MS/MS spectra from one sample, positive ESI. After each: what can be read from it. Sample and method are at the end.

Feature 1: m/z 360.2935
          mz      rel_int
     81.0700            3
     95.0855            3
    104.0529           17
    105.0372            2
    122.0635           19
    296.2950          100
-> C20H42NO2S+; most likely C20H41NO2S as [M+H]+. No structure assigned. (p = 0.97). Observed at 7.3 min.
Assigned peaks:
  m/z 104.0529 C4H10NS+
  m/z 122.0635 C4H12NOS+
  m/z 296.2950 C19H38NO+
Ranked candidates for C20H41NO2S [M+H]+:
  CCCCCCCCCCCCCCCC(=O)NCCCS(C)=O (in silico), p=0.15
  none of these, p=0.85

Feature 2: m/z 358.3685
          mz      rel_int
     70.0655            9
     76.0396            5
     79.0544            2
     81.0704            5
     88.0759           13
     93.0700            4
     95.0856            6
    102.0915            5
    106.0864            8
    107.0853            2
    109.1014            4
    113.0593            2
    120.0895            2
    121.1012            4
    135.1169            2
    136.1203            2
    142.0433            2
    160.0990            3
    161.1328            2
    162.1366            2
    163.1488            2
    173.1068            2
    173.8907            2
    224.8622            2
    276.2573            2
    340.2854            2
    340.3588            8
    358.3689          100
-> Ion formula probably C22H48NO2+. (p = 0.80). Observed at 7.4 min.
Assigned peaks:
  m/z 70.0655 C4H8N+
  m/z 76.0396 C2H6NO2+
  m/z 79.0544 C6H7+
  m/z 81.0704 C6H9+
  m/z 88.0759 C4H10NO+
  m/z 93.0700 C7H9+
  m/z 95.0856 C7H11+
  m/z 102.0915 C5H12NO+
  m/z 106.0864 C4H12NO2+
  m/z 107.0853 C8H11+
  m/z 109.1014 C8H13+
  m/z 121.1012 C9H13+
  m/z 135.1169 C10H15+
  m/z 163.1488 C12H19+
  m/z 340.3588 C22H46NO+
  m/z 358.3689 C22H48NO2+ precursor

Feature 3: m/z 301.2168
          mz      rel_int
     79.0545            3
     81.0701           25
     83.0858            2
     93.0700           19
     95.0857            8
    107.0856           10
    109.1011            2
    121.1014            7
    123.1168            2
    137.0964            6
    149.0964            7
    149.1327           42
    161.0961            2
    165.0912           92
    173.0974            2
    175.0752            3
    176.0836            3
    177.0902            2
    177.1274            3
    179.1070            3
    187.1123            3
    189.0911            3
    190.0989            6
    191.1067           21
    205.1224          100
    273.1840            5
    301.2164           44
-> The ion is C20H29O2+. (p = 1.00). Observed at 7.4 min.
Assigned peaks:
  m/z 81.0701 C6H9+
  m/z 93.0700 C7H9+
  m/z 95.0857 C7H11+
  m/z 107.0856 C8H11+
  m/z 121.1014 C9H13+
  m/z 137.0964 C9H13O+
  m/z 149.0964 C10H13O+
  m/z 149.1327 C11H17+
  m/z 165.0912 C10H13O2+
  m/z 191.1067 C12H15O2+
  m/z 205.1224 C13H17O2+
  m/z 273.1840 C18H25O2+
  m/z 301.2164 C20H29O2+ precursor

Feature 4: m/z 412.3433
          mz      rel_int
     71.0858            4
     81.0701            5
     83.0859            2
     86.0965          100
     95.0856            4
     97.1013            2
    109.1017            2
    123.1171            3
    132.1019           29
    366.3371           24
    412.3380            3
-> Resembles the [M+H]+ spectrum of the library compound (CCCCCCCCCCCCCCC(=O)NC(CC(C)C)C(=O)O, m/z 356.3159); the precursor differs by +C3H4O. Likely C24H45NO4, observed as [M+H]+. The formula is firmer than the structure. Observed at 7.4 min.
Assigned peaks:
  m/z 71.0858 C5H11+
  m/z 81.0701 C6H9+
  m/z 83.0859 C6H11+
  m/z 86.0965 C5H12N+
  m/z 95.0856 C7H11+
  m/z 97.1013 C7H13+
  m/z 109.1017 C8H13+
  m/z 123.1171 C9H15+
  m/z 132.1019 C6H14NO2+
  m/z 366.3371 C23H44NO2+
  m/z 412.3380 C24H46NO4+ precursor

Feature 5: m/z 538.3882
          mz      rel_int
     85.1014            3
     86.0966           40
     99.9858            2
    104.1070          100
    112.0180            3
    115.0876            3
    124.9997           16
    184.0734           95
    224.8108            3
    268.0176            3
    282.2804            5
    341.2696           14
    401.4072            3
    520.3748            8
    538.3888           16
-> lysophosphatidylcholine; LPC 19:0; C27H56NO7P; [M+H]+. Branching and the place of the chain on the backbone are not determined. Observed at 7.4 min.
Assigned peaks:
  m/z 86.0966 C5H12N+
  m/z 104.1070 C5H14NO+
  m/z 124.9997 C2H6O4P+
  m/z 184.0734 C5H15NO4P+
  m/z 341.2696 C20H37O4+
  m/z 520.3748 C27H55NO6P+
  m/z 538.3888 C27H57NO7P+ precursor

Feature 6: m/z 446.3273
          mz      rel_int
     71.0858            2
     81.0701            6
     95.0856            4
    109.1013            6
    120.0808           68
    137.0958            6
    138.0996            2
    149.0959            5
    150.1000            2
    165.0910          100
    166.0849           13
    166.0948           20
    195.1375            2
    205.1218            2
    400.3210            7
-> The ion is C27H44NO4+. Class: Carboxylic acids and derivatives. (p = 0.99). Observed at 7.4 min.
Assigned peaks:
  m/z 81.0701 C6H9+
  m/z 109.1013 C8H13+
  m/z 120.0808 C8H10N+
  m/z 137.0958 C9H13O+
  m/z 149.0959 C10H13O+
  m/z 165.0910 C10H13O2+
  m/z 400.3210 C26H42NO2+

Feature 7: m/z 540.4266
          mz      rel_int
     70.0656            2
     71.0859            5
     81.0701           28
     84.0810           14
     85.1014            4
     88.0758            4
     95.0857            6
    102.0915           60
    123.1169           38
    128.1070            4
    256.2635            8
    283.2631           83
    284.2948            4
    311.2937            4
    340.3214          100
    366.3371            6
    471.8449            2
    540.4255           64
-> The ion is C31H58NO6+. Class: Fatty Acyls. (p = 0.99). Observed at 7.4 min.
Assigned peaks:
  m/z 71.0859 C5H11+
  m/z 81.0701 C6H9+
  m/z 84.0810 C5H10N+
  m/z 88.0758 C4H10NO+
  m/z 95.0857 C7H11+
  m/z 102.0915 C5H12NO+
  m/z 123.1169 C9H15+
  m/z 128.1070 C7H14NO+
  m/z 256.2635 C16H34NO+
  m/z 283.2631 C18H35O2+
  m/z 311.2937 C20H39O2+
  m/z 340.3214 C21H42NO2+
  m/z 366.3371 C23H44NO2+
  m/z 540.4255 C31H58NO6+ precursor

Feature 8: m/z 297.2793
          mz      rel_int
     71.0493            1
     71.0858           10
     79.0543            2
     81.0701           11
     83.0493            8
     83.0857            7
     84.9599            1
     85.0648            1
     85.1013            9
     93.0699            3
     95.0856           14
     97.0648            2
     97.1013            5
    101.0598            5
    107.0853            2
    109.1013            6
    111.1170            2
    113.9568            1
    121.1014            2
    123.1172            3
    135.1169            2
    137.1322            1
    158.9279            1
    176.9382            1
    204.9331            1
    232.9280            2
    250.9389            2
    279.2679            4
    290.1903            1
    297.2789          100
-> The ion is C19H37O2+. (p = 1.00). Observed at 7.5 min.
Assigned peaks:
  m/z 71.0493 C4H7O+
  m/z 71.0858 C5H11+
  m/z 79.0543 C6H7+
  m/z 81.0701 C6H9+
  m/z 83.0493 C5H7O+
  m/z 83.0857 C6H11+
  m/z 85.1013 C6H13+
  m/z 93.0699 C7H9+
  m/z 95.0856 C7H11+
  m/z 97.0648 C6H9O+
  m/z 97.1013 C7H13+
  m/z 101.0598 C5H9O2+
  m/z 107.0853 C8H11+
  m/z 109.1013 C8H13+
  m/z 111.1170 C8H15+
  m/z 121.1014 C9H13+
  m/z 123.1172 C9H15+
  m/z 135.1169 C10H15+
  m/z 137.1322 C10H17+
  m/z 279.2679 C19H35O+
  m/z 297.2789 C19H37O2+ precursor

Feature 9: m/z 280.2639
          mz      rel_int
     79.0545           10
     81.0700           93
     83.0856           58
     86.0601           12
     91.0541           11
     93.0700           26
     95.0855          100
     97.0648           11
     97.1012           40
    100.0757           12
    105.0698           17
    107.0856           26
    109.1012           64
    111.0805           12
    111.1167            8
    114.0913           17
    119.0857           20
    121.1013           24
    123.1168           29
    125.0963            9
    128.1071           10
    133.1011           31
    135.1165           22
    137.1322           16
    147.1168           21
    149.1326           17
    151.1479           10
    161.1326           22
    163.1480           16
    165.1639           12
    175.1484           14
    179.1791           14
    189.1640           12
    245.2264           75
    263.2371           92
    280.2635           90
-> The ion is C18H34NO+. Class: Fatty Acyls. (p = 0.99). Observed at 7.5 min.
Assigned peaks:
  m/z 79.0545 C6H7+
  m/z 81.0700 C6H9+
  m/z 83.0856 C6H11+
  m/z 86.0601 C4H8NO+
  m/z 91.0541 C7H7+
  m/z 93.0700 C7H9+
  m/z 95.0855 C7H11+
  m/z 97.0648 C6H9O+
  m/z 97.1012 C7H13+
  m/z 100.0757 C5H10NO+
  m/z 105.0698 C8H9+
  m/z 107.0856 C8H11+
  m/z 109.1012 C8H13+
  m/z 111.0805 C7H11O+
  m/z 111.1167 C8H15+
  m/z 114.0913 C6H12NO+
  m/z 119.0857 C9H11+
  m/z 121.1013 C9H13+
  m/z 123.1168 C9H15+
  m/z 125.0963 C8H13O+
  m/z 128.1071 C7H14NO+
  m/z 133.1011 C10H13+
  m/z 135.1165 C10H15+
  m/z 137.1322 C10H17+
  m/z 147.1168 C11H15+
  m/z 149.1326 C11H17+
  m/z 151.1479 C11H19+
  m/z 163.1480 C12H19+
  m/z 165.1639 C12H21+
  m/z 179.1791 C13H23+
  m/z 245.2264 C18H29+
  m/z 263.2371 C18H31O+
  m/z 280.2635 C18H34NO+ precursor

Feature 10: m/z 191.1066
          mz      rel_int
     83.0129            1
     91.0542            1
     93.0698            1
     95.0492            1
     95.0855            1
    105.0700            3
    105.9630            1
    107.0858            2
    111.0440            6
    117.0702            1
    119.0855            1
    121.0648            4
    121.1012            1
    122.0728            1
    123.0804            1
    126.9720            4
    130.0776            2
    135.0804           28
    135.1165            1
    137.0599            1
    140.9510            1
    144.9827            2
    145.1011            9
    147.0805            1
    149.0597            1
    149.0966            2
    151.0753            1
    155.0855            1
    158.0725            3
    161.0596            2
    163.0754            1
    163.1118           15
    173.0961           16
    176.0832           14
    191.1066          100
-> The ion is C12H15O2+. (p = 1.00). Observed at 7.5 min.
Assigned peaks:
  m/z 83.0129 C4H3O2+
  m/z 91.0542 C7H7+
  m/z 105.0700 C8H9+
  m/z 107.0858 C8H11+
  m/z 111.0440 C6H7O2+
  m/z 117.0702 C9H9+
  m/z 119.0855 C9H11+
  m/z 121.0648 C8H9O+
  m/z 123.0804 C8H11O+
  m/z 135.0804 C9H11O+
  m/z 135.1165 C10H15+
  m/z 145.1011 C11H13+
  m/z 147.0805 C10H11O+
  m/z 149.0597 C9H9O2+
  m/z 149.0966 C10H13O+
  m/z 155.0855 C12H11+
  m/z 158.0725 C11H10O+•
  m/z 161.0596 C10H9O2+
  m/z 163.1118 C11H15O+
  m/z 173.0961 C12H13O+
  m/z 176.0832 C11H12O2+•
  m/z 191.1066 C12H15O2+ precursor

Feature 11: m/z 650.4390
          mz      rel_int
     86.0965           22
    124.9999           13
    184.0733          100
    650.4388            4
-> Lipid PC 25:1;O (C33H65NO9P, [M]+); chains and positions are not fixed. (p = 0.99). Observed at 7.5 min.
Assigned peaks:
  m/z 86.0965 C5H12N+
  m/z 124.9999 C2H6O4P+
  m/z 184.0733 C5H15NO4P+
  m/z 650.4388 C33H65NO9P+ precursor

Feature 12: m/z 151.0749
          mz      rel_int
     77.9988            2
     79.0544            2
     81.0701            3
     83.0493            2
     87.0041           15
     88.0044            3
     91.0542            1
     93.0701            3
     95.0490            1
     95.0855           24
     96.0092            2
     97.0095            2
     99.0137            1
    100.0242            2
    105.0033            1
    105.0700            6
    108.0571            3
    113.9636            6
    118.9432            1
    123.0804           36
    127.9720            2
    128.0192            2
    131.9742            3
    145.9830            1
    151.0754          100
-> The ion is C9H11O2+. (p = 1.00). Observed at 7.6 min.
Assigned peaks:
  m/z 79.0544 C6H7+
  m/z 81.0701 C6H9+
  m/z 83.0493 C5H7O+
  m/z 93.0701 C7H9+
  m/z 95.0855 C7H11+
  m/z 105.0700 C8H9+
  m/z 123.0804 C8H11O+
  m/z 151.0754 C9H11O2+ precursor

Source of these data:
Listed for the study as a whole: Homo sapiens, Solanum lycopersicum
Acquired on: Q Exactive
Preparation in this study: Extraction in 70/30 MeOH/water, Oasis HLB SPE, resuspended with amitriptyline internal standard. UHPLC Kinetex C18 or C18 polar column, water/acetonitrile with formic acid, Q Exactive positive mode, data-dependent MS2.
Study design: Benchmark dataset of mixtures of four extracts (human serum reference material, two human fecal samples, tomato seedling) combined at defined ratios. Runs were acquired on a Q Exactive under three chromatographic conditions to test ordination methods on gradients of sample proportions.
This injection: material: mixture of extracts; extract: 70/30 methanol/water, SPE; method: C18-RTshift chromatography, positive mode, Q Exactive; group: mixture percent fecal 1_fecal 2_tomato_serum: 0_25_0_75
Title: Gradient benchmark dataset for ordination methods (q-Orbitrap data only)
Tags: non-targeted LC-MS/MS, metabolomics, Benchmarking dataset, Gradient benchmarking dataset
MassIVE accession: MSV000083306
